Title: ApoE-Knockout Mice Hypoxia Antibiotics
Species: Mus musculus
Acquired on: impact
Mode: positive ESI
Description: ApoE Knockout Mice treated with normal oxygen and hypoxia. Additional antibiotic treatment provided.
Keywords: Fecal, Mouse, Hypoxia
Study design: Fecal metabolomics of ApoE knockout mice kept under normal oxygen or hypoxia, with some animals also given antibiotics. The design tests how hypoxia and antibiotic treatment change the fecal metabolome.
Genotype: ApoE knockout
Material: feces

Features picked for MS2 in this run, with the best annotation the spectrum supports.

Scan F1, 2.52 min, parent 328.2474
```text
85.027: I = 100 <C4H5O2+>
86.031: I = 18
97.103: I = 7
103.040: I = 8 <C4H7O3+>
107.085: I = 13 <C8H11+>
129.075: I = 8
144.100: I = 40
175.075: I = 8 <C11H11O2+>
188.079: I = 8
203.107: I = 18
225.129: I = 11
269.171: I = 23
270.172: I = 8
328.246: I = 41 <C18H34NO4+ precursor>
```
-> Ion formula C18H34NO4+; adduct and structure open. Class: Fatty Acyls. Estimated probability 0.94.

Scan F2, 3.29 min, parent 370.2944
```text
85.028: I = 100 <C4H5O2+>
107.087: I = 12
109.102: I = 9
129.077: I = 11
142.065: I = 9 <C10H8N+>
144.101: I = 58 <C7H14NO2+>
145.105: I = 9
152.983: I = 9
209.190: I = 17
211.202: I = 9
227.204: I = 10
311.225: I = 12
313.239: I = 18
370.293: I = 40 <C21H40NO4+ precursor>
```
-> Ion formula C21H40NO4+; adduct and structure open. Estimated probability 0.98.

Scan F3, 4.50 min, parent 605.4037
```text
79.060: I = 8
95.082: I = 6
109.102: I = 7 <C8H13+>
137.093: I = 10
141.021: I = 11
149.097: I = 10
150.066: I = 7
165.091: I = 100 <C10H13O2+>
166.092: I = 18
199.020: I = 13
205.122: I = 9 <C13H17O2+>
233.093: I = 9
245.971: I = 7
487.281: I = 8
```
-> Ion formula C35H57O8+; adduct and structure open. Class: Prenol lipids. Estimated probability 0.98.

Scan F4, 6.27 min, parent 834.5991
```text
107.089: I = 6
146.984: I = 15 <C4H4O4P+>
184.074: I = 100 <C5H15NO4P+>
185.076: I = 13
490.359: I = 6
575.509: I = 7
629.532: I = 6
630.551: I = 6
650.520: I = 5
651.527: I = 10
652.572: I = 6
653.545: I = 6 <C36H78O7P+>
775.517: I = 6
832.574: I = 7
```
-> Lipid PC 40:6 (C48H84NO8P, [M+H]+); chains and positions are not fixed. Estimated probability 0.90.
